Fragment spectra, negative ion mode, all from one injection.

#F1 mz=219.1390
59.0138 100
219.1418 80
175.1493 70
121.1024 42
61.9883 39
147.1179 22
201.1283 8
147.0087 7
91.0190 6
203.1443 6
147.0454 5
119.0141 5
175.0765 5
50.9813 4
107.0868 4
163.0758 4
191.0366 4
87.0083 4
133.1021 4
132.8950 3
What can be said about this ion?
Composition C14H19O2-; not identified further. Class: Fatty Acyls. CE 27.5.
Peak formulas, by exact mass: 59.0138 C2H3O2- | 107.0868 C8H11- | 121.1024 C9H13- loss of C5H6O2 | 147.0454 C9H7O2- loss of C5H12 | 147.1179 C11H15- loss of C3H4O2 | 163.0758 C10H11O2- loss of C4H8 | 175.0765 C11H11O2- loss of C3H8 | 175.1493 C13H19- loss of CO2 | 201.1283 C14H17O- loss of H2O | 219.1418 C14H19O2- precursor

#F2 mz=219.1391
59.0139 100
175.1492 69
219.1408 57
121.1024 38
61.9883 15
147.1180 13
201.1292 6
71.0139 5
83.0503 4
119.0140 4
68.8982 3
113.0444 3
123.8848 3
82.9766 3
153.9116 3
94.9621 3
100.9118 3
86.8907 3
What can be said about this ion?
Composition C14H19O2-; not identified further. Class: Fatty Acyls. CE 27.5.
Peak formulas, by exact mass: 59.0139 C2H3O2- | 71.0139 C3H3O2- | 83.0503 C5H7O- | 121.1024 C9H13- loss of C5H6O2 | 147.1180 C11H15- loss of C3H4O2 | 175.1492 C13H19- loss of CO2 | 201.1292 C14H17O- loss of H2O | 219.1408 C14H19O2- precursor

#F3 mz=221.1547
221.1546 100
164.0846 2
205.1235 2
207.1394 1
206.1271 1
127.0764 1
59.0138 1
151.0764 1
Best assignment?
Composition C14H21O2-; not identified further. Class: Benzene and substituted derivatives. CE 27.5.
Peak formulas, by exact mass: 59.0138 C2H3O2- | 127.0764 C7H11O2- loss of C7H10 | 151.0764 C9H11O2- loss of C5H10 | 164.0846 C10H12O2-• | 205.1235 C13H17O2- loss of CH4 | 207.1394 C13H19O2- loss of CH2 | 221.1546 C14H21O2- precursor

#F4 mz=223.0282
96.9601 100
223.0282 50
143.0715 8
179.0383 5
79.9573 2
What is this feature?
C7H11O6S-; most likely C7H12O6S as [M-H]-. No structure assigned. CE 27.5.
Peak formulas, by exact mass: 96.9601 HO4S- | 143.0715 C7H11O3- loss of SO3 | 179.0383 C6H11O4S- loss of CO2 | 223.0282 C7H11O6S- precursor

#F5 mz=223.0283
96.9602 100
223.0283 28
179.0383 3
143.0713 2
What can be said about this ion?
C7H11O6S-; most likely C7H12O6S as [M-H]-. No structure assigned. CE 27.5.
Peak formulas, by exact mass: 96.9602 HO4S- | 223.0283 C7H11O6S- precursor

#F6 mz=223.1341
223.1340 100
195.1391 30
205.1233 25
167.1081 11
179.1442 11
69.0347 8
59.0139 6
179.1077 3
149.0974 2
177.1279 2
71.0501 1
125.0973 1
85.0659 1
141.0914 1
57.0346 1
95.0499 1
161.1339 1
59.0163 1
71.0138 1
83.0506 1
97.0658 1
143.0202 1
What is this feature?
Composition C13H19O3-; not identified further. Class: Fatty Acyls. CE 27.5.
Peak formulas, by exact mass: 57.0346 C3H5O- | 59.0139 C2H3O2- | 69.0347 C4H5O- | 71.0501 C4H7O- | 85.0659 C5H9O- | 95.0499 C6H7O- | 125.0973 C8H13O- loss of C5H6O2 | 141.0914 C8H13O2- loss of C5H6O | 149.0974 C10H13O- loss of C3H6O2 | 161.1339 C12H17- loss of CH2O3 | 167.1081 C10H15O2- loss of C3H4O | 177.1279 C12H17O- loss of CH2O2 | 179.1077 C11H15O2- loss of C2H4O | 179.1442 C12H19O- loss of CO2 | 195.1391 C12H19O2- loss of CO | 205.1233 C13H17O2- loss of H2O | 223.1340 C13H19O3- precursor

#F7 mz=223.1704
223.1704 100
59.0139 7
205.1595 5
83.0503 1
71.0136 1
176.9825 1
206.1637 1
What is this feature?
Composition C14H23O2-; not identified further. CE 27.5.
Peak formulas, by exact mass: 59.0139 C2H3O2- | 71.0136 C3H3O2- | 83.0503 C5H7O- | 205.1595 C14H21O- loss of H2O | 223.1704 C14H23O2- precursor

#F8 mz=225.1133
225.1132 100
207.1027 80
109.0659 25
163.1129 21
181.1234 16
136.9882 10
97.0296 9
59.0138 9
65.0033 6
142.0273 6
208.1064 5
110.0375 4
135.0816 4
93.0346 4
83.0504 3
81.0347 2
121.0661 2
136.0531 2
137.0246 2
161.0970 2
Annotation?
C12H17O4-; most likely C12H18O4 as [M-H]-. No structure assigned. CE 27.5.
Structure candidates for C12H18O4 [M-H]-, most likely first: 7-(2-hydroxy-5-oxocyclopenten-1-yl)heptanoic acid, O=C(O)CCCCCCC1=C(O)CCC1=O (0.16) | 6-(2-formyl-5-oxocyclopentyl)hexanoic acid, O=CC1CCC(=O)C1CCCCCC(=O)O (0.07) | 7-(4-hydroxy-5-oxocyclopenten-1-yl)heptanoic acid, O=C(O)CCCCCCC1=CCC(O)C1=O (0.03) | none of these (0.74)
Peak formulas, by exact mass: 59.0138 C2H3O2- | 65.0033 C4HO- | 93.0346 C6H5O- | 97.0296 C5H5O2- | 109.0659 C7H9O- | 135.0816 C9H11O- loss of C3H6O3 | 163.1129 C11H15O- loss of CH2O3 | 181.1234 C11H17O2- loss of CO2 | 207.1027 C12H15O3- loss of H2O | 225.1132 C12H17O4- precursor

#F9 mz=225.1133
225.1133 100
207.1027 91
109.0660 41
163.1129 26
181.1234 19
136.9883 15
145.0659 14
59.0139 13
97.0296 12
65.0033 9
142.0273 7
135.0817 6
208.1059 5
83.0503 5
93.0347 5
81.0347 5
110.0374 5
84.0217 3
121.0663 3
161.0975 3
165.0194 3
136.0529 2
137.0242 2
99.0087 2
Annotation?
C12H17O4-; most likely C12H18O4 as [M-H]-. No structure assigned. CE 27.5.
Structure candidates for C12H18O4 [M-H]-, most likely first: 7-(2-hydroxy-5-oxocyclopenten-1-yl)heptanoic acid, O=C(O)CCCCCCC1=C(O)CCC1=O (0.16) | 6-(2-formyl-5-oxocyclopentyl)hexanoic acid, O=CC1CCC(=O)C1CCCCCC(=O)O (0.07) | 7-(4-hydroxy-5-oxocyclopenten-1-yl)heptanoic acid, O=C(O)CCCCCCC1=CCC(O)C1=O (0.03) | none of these (0.74)
Peak formulas, by exact mass: 59.0139 C2H3O2- | 65.0033 C4HO- | 81.0347 C5H5O- | 83.0503 C5H7O- | 93.0347 C6H5O- | 97.0296 C5H5O2- | 109.0660 C7H9O- | 135.0817 C9H11O- loss of C3H6O3 | 145.0659 C10H9O- loss of C2H8O3 | 163.1129 C11H15O- loss of CH2O3 | 181.1234 C11H17O2- loss of CO2 | 207.1027 C12H15O3- loss of H2O | 225.1133 C12H17O4- precursor

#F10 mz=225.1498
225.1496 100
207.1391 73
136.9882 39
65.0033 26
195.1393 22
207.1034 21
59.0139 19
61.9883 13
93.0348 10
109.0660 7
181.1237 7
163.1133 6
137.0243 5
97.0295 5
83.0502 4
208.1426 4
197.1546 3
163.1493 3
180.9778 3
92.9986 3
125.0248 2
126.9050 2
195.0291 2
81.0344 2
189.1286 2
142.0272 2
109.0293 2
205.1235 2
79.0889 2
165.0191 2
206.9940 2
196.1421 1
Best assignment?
Composition C13H21O3-; not identified further. CE 27.5.
Peak formulas, by exact mass: 59.0139 C2H3O2- | 65.0033 C4HO- | 83.0502 C5H7O- | 93.0348 C6H5O- | 97.0295 C5H5O2- | 109.0660 C7H9O- | 163.1133 C11H15O- loss of C2H6O2 | 181.1237 C11H17O2- loss of C2H4O | 195.1393 C12H19O2- loss of CH2O | 197.1546 C12H21O2- loss of CO | 207.1391 C13H19O2- loss of H2O | 225.1496 C13H21O3- precursor

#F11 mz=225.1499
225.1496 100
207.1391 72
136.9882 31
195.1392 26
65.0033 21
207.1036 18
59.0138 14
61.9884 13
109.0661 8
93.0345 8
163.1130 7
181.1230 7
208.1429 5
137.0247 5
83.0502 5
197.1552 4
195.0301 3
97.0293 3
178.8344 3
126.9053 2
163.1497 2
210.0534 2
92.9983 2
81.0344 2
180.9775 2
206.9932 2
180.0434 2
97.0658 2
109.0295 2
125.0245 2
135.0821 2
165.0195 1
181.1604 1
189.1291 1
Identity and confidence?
Composition C13H21O3-; not identified further. CE 27.5.
Peak formulas, by exact mass: 59.0138 C2H3O2- | 65.0033 C4HO- | 83.0502 C5H7O- | 93.0345 C6H5O- | 109.0661 C7H9O- | 163.1130 C11H15O- loss of C2H6O2 | 181.1230 C11H17O2- loss of C2H4O | 195.1392 C12H19O2- loss of CH2O | 197.1552 C12H21O2- loss of CO | 207.1391 C13H19O2- loss of H2O | 225.1496 C13H21O3- precursor

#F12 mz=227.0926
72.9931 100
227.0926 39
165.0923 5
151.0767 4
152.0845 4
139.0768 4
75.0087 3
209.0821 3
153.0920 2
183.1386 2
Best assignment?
C11H15O5-; most likely C11H16O5 as [M-H]-. No structure assigned. CE 27.5.
Structure candidates for C11H16O5 [M-H]-, most likely first: CC1=CC(=O)CC(C)(C)C1(O)C(O)C(=O)O (in silico) (0.15) | none of these (0.85)
Peak formulas, by exact mass: 72.9931 C2HO3- | 151.0767 C9H11O2- loss of C2H4O3 | 165.0923 C10H13O2- loss of CH2O3 | 227.0926 C11H15O5- precursor

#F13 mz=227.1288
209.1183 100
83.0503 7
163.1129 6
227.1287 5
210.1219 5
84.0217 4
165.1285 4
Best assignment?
C12H19O4-; most likely C12H20O4 as [M-H]-. No structure assigned. CE 27.5.
Peak formulas, by exact mass: 83.0503 C5H7O- | 163.1129 C11H15O- loss of CH2O2 + H2O | 209.1183 C12H17O3- loss of H2O | 227.1287 C12H19O4- precursor

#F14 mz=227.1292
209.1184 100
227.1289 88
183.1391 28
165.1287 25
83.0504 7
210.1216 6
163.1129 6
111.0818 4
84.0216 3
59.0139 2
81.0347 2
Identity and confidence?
C12H19O4-; most likely C12H20O4 as [M-H]-. No structure assigned. Class: Fatty Acyls. CE 27.5.
Peak formulas, by exact mass: 83.0504 C5H7O- | 111.0818 C7H11O- | 163.1129 C11H15O- loss of CH2O2 + H2O | 165.1287 C11H17O- loss of CH2O3 | 183.1391 C11H19O2- loss of CO2 | 209.1184 C12H17O3- loss of H2O | 227.1289 C12H19O4- precursor

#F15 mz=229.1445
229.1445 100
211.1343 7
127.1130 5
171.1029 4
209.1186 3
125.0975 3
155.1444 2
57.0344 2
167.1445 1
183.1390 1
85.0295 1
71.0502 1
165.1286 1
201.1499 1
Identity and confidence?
Composition C12H21O4-; not identified further. CE 27.5.
Peak formulas, by exact mass: 57.0344 C3H5O- | 71.0502 C4H7O- | 85.0295 C4H5O2- | 125.0975 C8H13O- | 127.1130 C8H15O- | 155.1444 C10H19O- loss of C2H2O3 | 165.1286 C11H17O- loss of CH2O2 + H2O | 167.1445 C11H19O- loss of CH2O3 | 171.1029 C9H15O3- loss of C3H6O | 183.1390 C11H19O2- loss of CH2O2 | 201.1499 C11H21O3- loss of CO | 211.1343 C12H19O3- loss of H2O | 229.1445 C12H21O4- precursor

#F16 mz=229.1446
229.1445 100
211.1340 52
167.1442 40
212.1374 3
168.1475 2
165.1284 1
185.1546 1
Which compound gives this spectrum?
Level 2: Dodecanedioic acid | C12H22O4 | [M-H]- | O=C(O)CCCCCCCCCCC(=O)O Shorthand FA 12:1;O2. Chain, branch and double-bond positions are not determined. Belongs to Lipids and lipid-like molecules > Fatty Acyls. CE 27.5.
Peak formulas, by exact mass: 165.1284 C11H17O- loss of CH2O2 + H2O | 167.1442 C11H19O- loss of CH2O3 | 185.1546 C11H21O2- loss of CO2 | 211.1340 C12H19O3- loss of H2O | 229.1445 C12H21O4- precursor

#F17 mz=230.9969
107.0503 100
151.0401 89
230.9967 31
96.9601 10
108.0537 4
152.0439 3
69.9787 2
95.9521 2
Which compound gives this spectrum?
C8H7O6S-; most likely C8H8O6S as [M-H]-. No structure assigned. CE 27.5.
Structure candidates for C8H8O6S [M-H]-, most likely first: 2-[4-(sulfooxy)phenyl]acetic acid, O=C(O)Cc1ccc(OS(=O)(=O)O)cc1 (0.35) | 3-Hydroxyphenylaceitic acid sulfate, O=C(O)Cc1cccc(OS(=O)(=O)O)c1 (0.04) | none of these (0.61)
Peak formulas, by exact mass: 96.9601 HO4S- | 107.0503 C7H7O- | 151.0401 C8H7O3- loss of SO3 | 230.9967 C8H7O6S- precursor

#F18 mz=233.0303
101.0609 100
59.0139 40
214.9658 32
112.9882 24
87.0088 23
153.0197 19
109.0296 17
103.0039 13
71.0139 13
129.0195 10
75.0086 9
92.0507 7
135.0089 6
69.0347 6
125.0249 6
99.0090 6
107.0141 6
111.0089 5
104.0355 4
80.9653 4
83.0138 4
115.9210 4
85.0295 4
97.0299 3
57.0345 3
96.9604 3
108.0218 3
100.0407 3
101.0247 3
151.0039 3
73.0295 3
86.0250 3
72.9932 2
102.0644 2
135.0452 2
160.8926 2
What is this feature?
C8H9O8-; most likely C8H10O8 as [M-H]-. No structure assigned. Class: Carboxylic acids and derivatives. CE 27.5.
Structure candidates for C8H10O8 [M-H]-, most likely first: diacetyl 2,3-dihydroxybutanedioate, CC(=O)OC(=O)C(O)C(O)C(=O)OC(C)=O (0.20) | 2,3-diacetyloxybutanedioic acid, CC(=O)OC(C(=O)O)C(OC(C)=O)C(=O)O (0.15) | none of these (0.65)
Peak formulas, by exact mass: 59.0139 C2H3O2- | 69.0347 C4H5O- | 71.0139 C3H3O2- | 75.0086 C2H3O3- | 87.0088 C3H3O3- | 99.0090 C4H3O3- | 101.0609 C5H9O2- | 103.0039 C3H3O4- | 109.0296 C6H5O2- | 111.0089 C5H3O3- | 112.9882 C4HO4- | 125.0249 C6H5O3- | 129.0195 C5H5O4- | 153.0197 C7H5O4- loss of CH4O4

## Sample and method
Species named by the depositors: Syzygium hancei
Instrument: Q Exactive
Project: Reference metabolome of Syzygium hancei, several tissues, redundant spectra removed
